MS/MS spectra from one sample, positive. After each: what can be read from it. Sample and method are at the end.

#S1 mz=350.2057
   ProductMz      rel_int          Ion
     84.0809           11    C5H10N+
    103.0542            5      C8H7+
    110.0715           27    C5H8N3+
    120.0809          100    C8H10N+
    121.0823           10
    129.1048            5
    142.0298            4
    156.0749            8
    178.1325            5  C10H16N3+
    191.1176           11 C11H15N2O+
Annotation: C18H28N3O4+; most likely C18H27N3O4 as [M+H]+. No structure assigned. tR 3.6 min.
Candidates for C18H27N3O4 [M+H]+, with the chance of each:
- Phe-Ala-Ile, CCC(C)C(NC(=O)C(C)NC(=O)C(N)Cc1ccccc1)C(=O)O: 0.09
- Ala-Phe-Ile, CCC(C)C(NC(=O)C(Cc1ccccc1)NC(=O)C(C)N)C(=O)O: 0.04
- other: 0.87

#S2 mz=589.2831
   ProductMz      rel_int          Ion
     86.0956           15    C5H12N+
    101.0707           11   C4H9N2O+
    102.0544           25   C4H8NO2+
    129.0654           48  C5H9N2O2+
    129.1020           35  C6H13N2O+
    136.0623           11  C7H8N2O+•
    147.0744           11
    148.0587           17
    155.0802           10 C7H11N2O2+
    157.1322           22  C8H17N2O+
    173.0911           30 C7H13N2O3+
    183.1476           11 C10H19N2O+
    185.0896           14 C6H11N5O2+•
    185.1275           16 C9H17N2O2+
    187.1065           10 C8H15N2O3+
    187.1433            9 C9H19N2O2+
    197.1269           17 C10H17N2O2+
    201.0855           31 C8H13N2O4+
    213.0867           12
    215.1393           14 C10H19N2O3+
    227.1041           12  C11H11N6+
    228.1302           11 C5H18N5O5+
    230.1114           19
    242.1491           12 C11H20N3O3+
    243.1334           11
    244.1647           14 C11H22N3O3+
    258.1066          100 C10H16N3O5+
    259.1065           23 C14H15N2O3+
    260.1175           13
    261.1440           14
    301.1493            9
    326.1676           12
    329.1450           43
    330.1510           10
    397.2075           10
    442.2207            9
Annotation: C24H41N6O11+; most likely C24H40N6O11 as [M+H]+. No structure assigned. tR 2.7 min.

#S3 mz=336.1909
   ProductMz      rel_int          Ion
     83.0607            6    C4H7N2+
     84.0436            7    C4H6NO+
     84.0817           16
     86.0965           36    C5H12N+
     87.0966            4
     91.0548            4      C7H7+
    103.0553            9
    107.0462            6
    110.0717           28    C5H8N3+
    113.0708            5   C5H9N2O+
    116.0704            5  C5H10NO2+
    120.0810          100    C8H10N+
    121.0824            9
    129.1037           24
    130.0645           13     C9H8N+
    136.0792            8
    140.0793            5
    141.0142            4
    141.1032            9
    143.1173           17  C7H15N2O+
    146.0621            4
    147.1099            4
    155.1151            5
    159.0619            6
    159.0876            5
    195.1001            6  C11H15O3+
    207.1136            7
Annotation: C17H26N3O4+; most likely C17H25N3O4 as [M+H]+. No structure assigned. tR 3.7 min.
Candidates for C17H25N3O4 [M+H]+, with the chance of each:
- Gly-Leu-Phe, CC(C)CC(NC(=O)CN)C(=O)NC(Cc1ccccc1)C(=O)O: 0.20
- Leu-Gly-Phe, CC(C)CC(N)C(=O)NCC(=O)NC(Cc1ccccc1)C(=O)O: 0.10
- Phe-Ile-Gly, CCC(C)C(NC(=O)C(N)Cc1ccccc1)C(=O)NCC(=O)O: 0.04
- Gly-Phe-Leu, CC(C)CC(NC(=O)C(Cc1ccccc1)NC(=O)CN)C(=O)O: 0.04
- Leu-Phe-Gly, CC(C)CC(N)C(=O)NC(Cc1ccccc1)C(=O)NCC(=O)O: 0.03
- other: 0.59

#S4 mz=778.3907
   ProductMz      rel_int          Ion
    136.0743            7   C8H10NO+
    173.1286           18 C8H17N2O2+
    183.1474           36
    201.1229           14 C9H17N2O3+
    205.0815            6
    211.1432           49 C11H19N2O2+
    212.1474            6
    226.1158            5
    229.1553            7 C11H21N2O3+
    265.1187            6
    293.1128           21
    298.1761           19
    346.2136            6
    368.1451           32
    369.1475            7
    374.1622            4
    374.2061           31
    375.1697           19
    375.2064            9
    376.1714            6
    383.2698            4
    411.2592            8
    475.2568            5
    503.2464           21
    504.2506            9
    578.2776          100
    579.2836           29
    580.2830            8
    635.2829            6
    778.3918           11 C36H56N7O12+ precursor
Annotation: C36H56N7O12+; most likely C36H55N7O12 as [M+H]+. No structure assigned. Class: Polypeptides. tR 3.4 min.

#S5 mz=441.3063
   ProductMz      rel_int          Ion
     84.0411            7
     84.0799            5    C5H10N+
     86.0964           32    C5H12N+
    102.0538            5   C4H8NO2+
    110.0696           12
    116.0693           10  C5H10NO2+
    120.0798           15    C8H10N+
    129.1028           21
    141.1004            6
    142.1214            4   C8H16NO+
    147.0452           10
    147.0755            5 C5H11N2O3+
    147.1120            7 C6H15N2O2+
    155.0801            9 C7H11N2O2+
    156.0786            9
    167.0870            4
    169.0760            4   C11H9N2+
    169.1320            7  C9H17N2O+
    175.1188            8 C6H15N4O2+
    183.1477           20 C10H19N2O+
    185.1647           25 C10H21N2O+
    187.1083            5
    187.1425            6 C9H19N2O2+
    195.1105            5
    197.1250            5
    199.1771           24
    201.1193            7
    211.1438            6 C11H19N2O2+
    215.1374           32 C10H19N2O3+
    227.1104            7
    227.1743            7 C12H23N2O2+
    229.1537          100 C11H21N2O3+
    230.1546           10
    235.1125            5
    255.1476            5
    266.1468            4
Annotation: C22H41N4O5+; most likely C22H40N4O5 as [M+H]+. No structure assigned. tR 3.6 min.

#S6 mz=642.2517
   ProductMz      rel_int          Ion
    110.0724           14
    129.1028            4
    136.0751            5   C8H10NO+
    156.0760           69 C6H10N3O2+
    157.0817            5
    166.0608            4  C7H8N3O2+
    169.0976            4
    187.1053            5
    197.1290            5
    207.1256            6
    213.0854            6 C9H13N2O4+
    215.1376            4 C10H19N2O3+
    226.1190            6
    235.1192           38
    236.1225            6
    247.1041            4
    253.1286          100
    254.1324           18
    275.0997            5
    642.2509           25 C29H36N7O10+ precursor
Annotation: The ion is C29H36N7O10+. Class: Polypeptides. tR 2.7 min.

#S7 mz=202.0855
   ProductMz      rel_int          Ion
     84.0795           14
     89.0388            4      C7H5+
     92.0475            4
    115.0302            8
    115.0525           42
    116.0618           13     C9H8+•
    117.0575            9
    130.0620            6
    141.0570            6
    142.0638           39 C10H8N+ (loss of C2H4O2)
    143.0717           74   C10H9N+•
    144.0435          100 C9H6NO+ (loss of C3H6O)
    144.0775            5
    145.0514           32   C9H7NO+•
    156.0776            5
    160.0729            7
    170.0606           12
Annotation: The ion is C12H12NO2+. tR 3.2 min.

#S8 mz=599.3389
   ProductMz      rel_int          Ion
     86.0963            4    C5H12N+
    129.1031            6
    141.1020           32  C7H13N2O+
    157.1317            6
    169.0970          100 C8H13N2O2+
    170.1004            9
    185.1290            6
    201.1227           39 C9H17N2O3+
    202.1246            5
    203.1378           31 C9H19N2O3+
    229.1190           19  C11H13N6+
    229.1548            6 C11H21N2O3+
    254.1857            9 C13H24N3O2+
    274.1740            5
    282.1802           33 C14H24N3O3+
    283.1811            4
    284.1251            4
    326.1690           24 C15H24N3O5+
    327.1737            5
    371.2264           45
    372.2308           10
    397.2062           25 C18H29N4O6+
    398.2143            6
Annotation: C27H47N6O9+; most likely C27H46N6O9 as [M+H]+. No structure assigned. Class: Polypeptides. tR 3.6 min.

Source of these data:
Source: Mus musculus
Acquired on: maXis
Preparation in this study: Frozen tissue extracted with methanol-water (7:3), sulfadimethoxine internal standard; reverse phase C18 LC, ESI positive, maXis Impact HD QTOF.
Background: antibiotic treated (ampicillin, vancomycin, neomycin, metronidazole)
Material: duodenum
Treatment: vehicle gavage
Method: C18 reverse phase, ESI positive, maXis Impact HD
Extract: methanol-water (7:3)
Health: healthy
Study: Antibiotic Mice All Tissue
Keywords: Antibiotics, Bile Acids, Mice tissue
